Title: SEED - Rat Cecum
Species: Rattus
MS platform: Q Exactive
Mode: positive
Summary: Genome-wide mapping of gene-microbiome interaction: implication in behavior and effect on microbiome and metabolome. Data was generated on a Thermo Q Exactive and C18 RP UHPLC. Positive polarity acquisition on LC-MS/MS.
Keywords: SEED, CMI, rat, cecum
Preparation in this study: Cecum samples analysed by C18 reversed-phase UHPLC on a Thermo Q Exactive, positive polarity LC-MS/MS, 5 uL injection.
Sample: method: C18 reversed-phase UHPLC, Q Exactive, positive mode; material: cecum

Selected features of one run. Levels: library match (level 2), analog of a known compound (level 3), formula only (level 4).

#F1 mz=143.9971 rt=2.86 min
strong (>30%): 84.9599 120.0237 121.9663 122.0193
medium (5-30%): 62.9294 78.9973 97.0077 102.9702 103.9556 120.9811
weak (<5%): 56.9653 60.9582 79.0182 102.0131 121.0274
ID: Unassigned.

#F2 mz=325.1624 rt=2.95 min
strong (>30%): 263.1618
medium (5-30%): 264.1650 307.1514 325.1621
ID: Likely formula C15H26O6 ([M+Na]+, ion C15H26NaO6+). Confidence 0.99.
Assigned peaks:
  263.1618 = C14H24NaO3+ loss of CH2O3
  307.1514 = C15H24NaO5+ loss of H2O
  325.1621 = precursor

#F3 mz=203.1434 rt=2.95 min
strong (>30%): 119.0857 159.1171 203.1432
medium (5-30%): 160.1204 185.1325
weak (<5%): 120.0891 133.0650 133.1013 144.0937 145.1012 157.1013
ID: Composition C14H19O+; not identified further. Confidence 0.99.
Assigned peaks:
  119.0857 = C9H11+ loss of C5H8O
  133.0650 = C9H9O+ loss of C5H10
  159.1171 = C12H15+ loss of C2H4O
  185.1325 = C14H17+ loss of H2O
  203.1432 = precursor

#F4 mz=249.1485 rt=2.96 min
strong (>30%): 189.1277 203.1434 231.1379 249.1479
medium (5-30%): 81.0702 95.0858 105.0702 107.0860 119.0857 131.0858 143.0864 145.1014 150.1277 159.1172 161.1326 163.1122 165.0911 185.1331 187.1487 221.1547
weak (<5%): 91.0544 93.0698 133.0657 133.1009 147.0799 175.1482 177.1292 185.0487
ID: Composition C15H21O3+; not identified further. Confidence 1.00.
Assigned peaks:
  81.0702 = C6H9+
  91.0544 = C7H7+
  93.0698 = C7H9+
  95.0858 = C7H11+
  105.0702 = C8H9+
  107.0860 = C8H11+
  119.0857 = C9H11+
  131.0858 = C10H11+
  133.0657 = C9H9O+
  133.1009 = C10H13+
  143.0864 = C11H11+
  145.1014 = C11H13+
  147.0799 = C10H11O+
  159.1172 = C12H15+ loss of C3H6O3
  161.1326 = C12H17+ loss of C3H4O3
  163.1122 = C11H15O+ loss of C4H6O2
  165.0911 = C10H13O2+ loss of C5H8O
  175.1482 = C13H19+ loss of C2H2O3
  185.1331 = C14H17+ loss of CH2O2 + H2O
  187.1487 = C14H19+ loss of CH2O3
  189.1277 = C13H17O+ loss of C2H4O2
  203.1434 = C14H19O+ loss of CH2O2
  231.1379 = C15H19O2+ loss of H2O
  249.1479 = precursor

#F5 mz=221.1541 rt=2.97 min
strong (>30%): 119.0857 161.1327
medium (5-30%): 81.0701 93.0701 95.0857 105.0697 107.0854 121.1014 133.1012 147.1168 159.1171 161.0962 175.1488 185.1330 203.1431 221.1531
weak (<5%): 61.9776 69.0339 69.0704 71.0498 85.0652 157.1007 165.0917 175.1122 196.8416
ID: Composition C14H21O2+; not identified further. Confidence 1.00.
Assigned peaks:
  69.0704 = C5H9+
  81.0701 = C6H9+
  93.0701 = C7H9+
  95.0857 = C7H11+
  105.0697 = C8H9+
  107.0854 = C8H11+
  119.0857 = C9H11+
  121.1014 = C9H13+
  133.1012 = C10H13+ loss of C4H8O2
  147.1168 = C11H15+ loss of C3H6O2
  159.1171 = C12H15+ loss of C2H6O2
  161.0962 = C11H13O+ loss of C3H8O
  161.1327 = C12H17+ loss of C2H4O2
  175.1122 = C12H15O+ loss of C2H6O
  175.1488 = C13H19+ loss of CH2O2
  185.1330 = C14H17+ loss of 2 H2O
  203.1431 = C14H19O+ loss of H2O
  221.1531 = precursor

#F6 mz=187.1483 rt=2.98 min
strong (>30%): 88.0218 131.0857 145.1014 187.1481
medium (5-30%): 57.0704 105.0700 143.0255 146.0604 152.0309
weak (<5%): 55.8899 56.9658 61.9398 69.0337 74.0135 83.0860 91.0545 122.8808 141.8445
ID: Composition C14H19+; not identified further. Confidence 1.00.
Assigned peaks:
  57.0704 = C4H9+
  91.0545 = C7H7+ loss of C7H12
  105.0700 = C8H9+ loss of C6H10
  131.0857 = C10H11+ loss of C4H8
  145.1014 = C11H13+ loss of C3H6
  187.1481 = precursor

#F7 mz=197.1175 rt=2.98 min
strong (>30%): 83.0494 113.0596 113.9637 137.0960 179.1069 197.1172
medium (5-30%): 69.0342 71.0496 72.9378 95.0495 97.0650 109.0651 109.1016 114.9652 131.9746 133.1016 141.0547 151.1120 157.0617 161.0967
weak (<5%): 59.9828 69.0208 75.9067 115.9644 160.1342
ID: Composition C11H17O3+; not identified further. Confidence 0.99.
Assigned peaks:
  69.0342 = C4H5O+
  71.0496 = C4H7O+
  83.0494 = C5H7O+
  95.0495 = C6H7O+
  97.0650 = C6H9O+
  109.0651 = C7H9O+ loss of C4H8O2
  109.1016 = C8H13+ loss of C3H4O3
  113.0596 = C6H9O2+ loss of C5H8O
  133.1016 = C10H13+ loss of CH2O2 + H2O
  137.0960 = C9H13O+ loss of C2H4O2
  141.0547 = C7H9O3+ loss of C4H8
  151.1120 = C10H15O+ loss of CH2O2
  161.0967 = C11H13O+ loss of 2 H2O
  179.1069 = C11H15O2+ loss of H2O
  197.1172 = precursor

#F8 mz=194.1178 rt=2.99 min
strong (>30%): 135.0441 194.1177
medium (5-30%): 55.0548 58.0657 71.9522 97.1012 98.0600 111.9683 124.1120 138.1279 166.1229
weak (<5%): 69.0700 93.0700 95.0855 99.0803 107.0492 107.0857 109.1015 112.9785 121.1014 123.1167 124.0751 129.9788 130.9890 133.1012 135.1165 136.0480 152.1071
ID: Composition C11H16NO2+; not identified further. Confidence 0.99.
Structure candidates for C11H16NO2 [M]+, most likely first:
  31% (4-carboxyphenyl)methyl-trimethylazanium, C[N+](C)(C)Cc1ccc(C(=O)O)cc1
  7% (3-carboxyphenyl)methyl-trimethylazanium, C[N+](C)(C)Cc1cccc(C(=O)O)c1
  62% not listed
Assigned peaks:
  55.0548 = C4H7+
  58.0657 = C3H8N+
  69.0700 = C5H9+
  93.0700 = C7H9+
  97.1012 = C7H13+ loss of C4H3NO2
  98.0600 = C5H8NO+ loss of C6H8O
  107.0492 = C7H7O+ loss of C4H9NO
  107.0857 = C8H11+ loss of C3H5NO2
  121.1014 = C9H13+ loss of C2H3NO2
  124.1120 = C8H14N+ loss of C3H2O2
  135.0441 = C8H7O2+ loss of C3H9N
  138.1279 = C9H16N+ loss of C2O2
  152.1071 = C9H14NO+ loss of C2H2O
  166.1229 = C10H16NO+ loss of CO
  194.1177 = precursor

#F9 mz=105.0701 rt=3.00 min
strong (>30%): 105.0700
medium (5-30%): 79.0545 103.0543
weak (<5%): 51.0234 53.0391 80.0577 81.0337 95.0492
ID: Composition C8H9+; not identified further. Confidence 1.00.
Assigned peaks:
  53.0391 = C4H5+ loss of C4H4
  79.0545 = C6H7+ loss of C2H2
  105.0700 = precursor

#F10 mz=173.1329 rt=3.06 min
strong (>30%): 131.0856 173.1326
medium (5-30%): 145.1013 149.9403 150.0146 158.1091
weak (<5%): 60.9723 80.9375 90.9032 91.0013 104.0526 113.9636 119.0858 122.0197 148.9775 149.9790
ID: Composition C13H17+; not identified further. Confidence 1.00.
Structure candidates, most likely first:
  17% 1,4,4-trimethyl-2,3-dihydronaphthalen-1-ol, CC1(C)CCC(C)(O)c2ccccc21 as [M+H-H2O]+
  6% 1,1,6-Trimethyl-1,2-dihydronaphthalene, Cc1ccc2c(c1)C=CCC2(C)C as [M+H]+
  5% 2-(5,6,7,8-tetrahydronaphthalen-2-yl)propan-2-ol, CC(C)(O)c1ccc2c(c1)CCCC2 as [M+H-H2O]+
  72% not listed
Assigned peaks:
  119.0858 = C9H11+ loss of C4H6
  131.0856 = C10H11+ loss of C3H6
  145.1013 = C11H13+ loss of C2H4
  158.1091 = C12H14+•
  173.1326 = precursor

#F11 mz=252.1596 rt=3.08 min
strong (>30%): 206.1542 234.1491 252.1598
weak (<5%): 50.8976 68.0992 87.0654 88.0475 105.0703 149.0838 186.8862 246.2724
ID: Likely formula C14H21NO3 ([M+H]+, ion C14H22NO3+). Confidence 0.92.
Structure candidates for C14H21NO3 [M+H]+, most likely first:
  10% CC(C)CC(NCCc1ccc(O)cc1)C(=O)O
  6% 8-(5-hydroxy-6-methyl-2-pyridinyl)octanoic acid, Cc1nc(CCCCCCCC(=O)O)ccc1O
  5% 2-[(2-hydroxy-2-phenylethyl)amino]-4-methylpentanoic acid, CC(C)CC(NCC(O)c1ccccc1)C(=O)O
  79% not listed
Assigned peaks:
  105.0703 = C8H9+
  206.1542 = C13H20NO+ loss of CH2O2
  234.1491 = C14H20NO2+ loss of H2O
  252.1598 = precursor

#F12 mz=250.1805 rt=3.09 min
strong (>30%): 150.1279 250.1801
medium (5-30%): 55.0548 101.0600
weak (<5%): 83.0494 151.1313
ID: Composition C15H24NO2+; not identified further. Confidence 1.00.
Assigned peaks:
  55.0548 = C4H7+
  83.0494 = C5H7O+
  101.0600 = C5H9O2+
  150.1279 = C10H16N+
  250.1801 = precursor

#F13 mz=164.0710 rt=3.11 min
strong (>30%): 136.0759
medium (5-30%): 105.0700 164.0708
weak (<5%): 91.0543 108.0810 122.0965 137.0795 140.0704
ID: Composition C9H10NO2+; not identified further. Confidence 1.00.
Structure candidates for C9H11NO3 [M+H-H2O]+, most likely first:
  30% Tyrosine, NC(Cc1ccc(O)cc1)C(=O)O
  70% not listed
Assigned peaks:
  105.0700 = C8H9+ loss of CHNO2
  136.0759 = C8H10NO+ loss of CO
  164.0708 = precursor

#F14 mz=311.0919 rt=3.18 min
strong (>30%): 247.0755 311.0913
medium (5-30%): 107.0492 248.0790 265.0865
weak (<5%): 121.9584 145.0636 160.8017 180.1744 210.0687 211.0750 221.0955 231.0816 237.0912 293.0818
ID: Composition C18H15O5+; not identified further. Confidence 1.00.
Assigned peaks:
  107.0492 = C7H7O+
  211.0750 = C14H11O2+
  237.0912 = C16H13O2+ loss of C2H2O3
  247.0755 = C17H11O2+ loss of CH2O2 + H2O
  265.0865 = C17H13O3+ loss of CH2O2
  311.0913 = precursor

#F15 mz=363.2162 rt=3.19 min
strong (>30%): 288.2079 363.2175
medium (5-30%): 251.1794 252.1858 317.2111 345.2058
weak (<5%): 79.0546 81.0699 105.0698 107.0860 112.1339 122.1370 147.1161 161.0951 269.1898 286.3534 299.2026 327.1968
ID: Composition C21H31O5+; not identified further. Confidence 0.97.
Structure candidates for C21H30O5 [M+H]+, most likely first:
  21% CC(C)=CCC12CC(C(C)(C)O)C(C)(C(=O)C(C(=O)C(C)C)=C1O)C2=O
  7% 5beta-Dihydroaldosterone, CC12CCC(=O)CC1CCC1C2C(O)CC2(C=O)C(C(=O)CO)CCC12
  5% CC(C)C(=O)C1=C(O)C23CC(C(C)(C)O)C(C)(C)C2CC(C)(C1=O)C3=O
  67% not listed
Assigned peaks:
  79.0546 = C6H7+
  81.0699 = C6H9+
  105.0698 = C8H9+
  107.0860 = C8H11+
  147.1161 = C11H15+
  251.1794 = C19H23+
  269.1898 = C19H25O+ loss of C2H6O4
  288.2079 = C19H28O2+•
  317.2111 = C20H29O3+ loss of CH2O2
  327.1968 = C21H27O3+ loss of 2 H2O
  345.2058 = C21H29O4+ loss of H2O
  363.2175 = precursor

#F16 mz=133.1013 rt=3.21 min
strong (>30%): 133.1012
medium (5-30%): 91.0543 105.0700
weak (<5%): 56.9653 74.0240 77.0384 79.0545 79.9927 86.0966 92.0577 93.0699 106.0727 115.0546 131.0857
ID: Precursor ion composition C10H13+; no structure assigned.
Assigned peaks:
  91.0543 = C7H7+ loss of C3H6
  105.0700 = C8H9+ loss of C2H4
  133.1012 = precursor

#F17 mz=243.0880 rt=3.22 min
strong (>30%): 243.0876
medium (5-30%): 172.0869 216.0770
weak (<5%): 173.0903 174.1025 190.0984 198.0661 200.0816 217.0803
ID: [M+H]+, C12H10N4O2, Cc1cc2nc3[nH]c(=O)[nH]c(=O)c3nc2cc1C, lumichrome [level 2].
Assigned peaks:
  172.0869 = C10H10N3+ loss of C2HNO2
  198.0661 = C11H8N3O+ loss of CH3NO
  200.0816 = C11H10N3O+ loss of HNCO
  216.0770 = C11H10N3O2+ loss of HCN
  243.0876 = precursor

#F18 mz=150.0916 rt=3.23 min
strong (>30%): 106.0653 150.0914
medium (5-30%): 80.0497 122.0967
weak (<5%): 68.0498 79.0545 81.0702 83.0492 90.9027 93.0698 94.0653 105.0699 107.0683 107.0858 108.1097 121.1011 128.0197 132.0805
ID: Composition C9H12NO+; not identified further. Confidence 1.00.
Assigned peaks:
  68.0498 = C4H6N+ loss of C5H6O
  79.0545 = C6H7+ loss of C3H5NO
  80.0497 = C5H6N+ loss of C4H6O
  81.0702 = C6H9+ loss of C3H3NO
  83.0492 = C5H7O+ loss of C4H5N
  93.0698 = C7H9+ loss of C2H3NO
  105.0699 = C8H9+ loss of CH3NO
  106.0653 = C7H8N+ loss of C2H4O
  122.0967 = C8H12N+ loss of CO
  132.0805 = C9H10N+ loss of H2O
  150.0914 = precursor

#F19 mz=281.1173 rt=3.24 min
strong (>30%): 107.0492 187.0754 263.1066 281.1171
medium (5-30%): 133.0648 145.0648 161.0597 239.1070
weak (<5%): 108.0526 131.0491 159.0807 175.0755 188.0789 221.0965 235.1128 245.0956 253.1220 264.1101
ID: Composition C18H17O3+; not identified further. Confidence 1.00.
Assigned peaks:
  107.0492 = C7H7O+
  133.0648 = C9H9O+
  145.0648 = C10H9O+
  159.0807 = C11H11O+
  161.0597 = C10H9O2+
  187.0754 = C12H11O2+ loss of C6H6O
  235.1128 = C17H15O+ loss of CH2O2
  239.1070 = C16H15O2+ loss of C2H2O
  263.1066 = C18H15O2+ loss of H2O
  281.1171 = precursor

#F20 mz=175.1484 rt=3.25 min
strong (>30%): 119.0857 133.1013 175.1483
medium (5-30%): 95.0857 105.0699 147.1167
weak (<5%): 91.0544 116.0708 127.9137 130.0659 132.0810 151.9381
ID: Composition C13H19+; not identified further. Confidence 1.00.
Assigned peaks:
  91.0544 = C7H7+ loss of C6H12
  95.0857 = C7H11+ loss of C6H8
  105.0699 = C8H9+ loss of C5H10
  119.0857 = C9H11+ loss of C4H8
  133.1013 = C10H13+ loss of C3H6
  147.1167 = C11H15+ loss of C2H4
  175.1483 = precursor

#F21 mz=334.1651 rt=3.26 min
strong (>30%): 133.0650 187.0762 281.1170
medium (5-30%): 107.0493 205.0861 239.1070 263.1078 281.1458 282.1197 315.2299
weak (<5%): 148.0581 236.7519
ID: Likely formula C18H20O5 ([M+NH4]+, ion C18H24NO5+). Confidence 0.96.
Assigned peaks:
  107.0493 = C7H7O+
  133.0650 = C9H9O+
  187.0762 = C12H11O2+
  205.0861 = C12H13O3+
  239.1070 = C16H15O2+ loss of C2H9NO3
  263.1078 = C18H15O2+ loss of H9NO3
  281.1170 = C18H17O3+ loss of 2 H2O + NH3

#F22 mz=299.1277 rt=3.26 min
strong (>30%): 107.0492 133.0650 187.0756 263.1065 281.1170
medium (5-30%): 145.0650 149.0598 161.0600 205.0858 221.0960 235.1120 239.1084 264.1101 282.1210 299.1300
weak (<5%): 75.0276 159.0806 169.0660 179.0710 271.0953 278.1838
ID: C18H18O4, seen as [M+H]+. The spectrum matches Enterolactone, O=C1OCC(Cc2cccc(O)c2)C1Cc1cccc(O)c1 (MSI level 2).
Assigned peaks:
  107.0492 = C7H7O+ from *Cc1cccc(O)c1
  133.0650 = C9H9O+
  145.0650 = C10H9O+
  149.0598 = C9H9O2+
  159.0806 = C11H11O+
  161.0600 = C10H9O2+
  179.0710 = C10H11O3+
  187.0756 = C12H11O2+
  205.0858 = C12H13O3+ loss of C6H6O
  235.1120 = C17H15O+ loss of CH2O2 + H2O
  263.1065 = C18H15O2+ loss of 2 H2O
  281.1170 = C18H17O3+ loss of H2O
  299.1300 = precursor
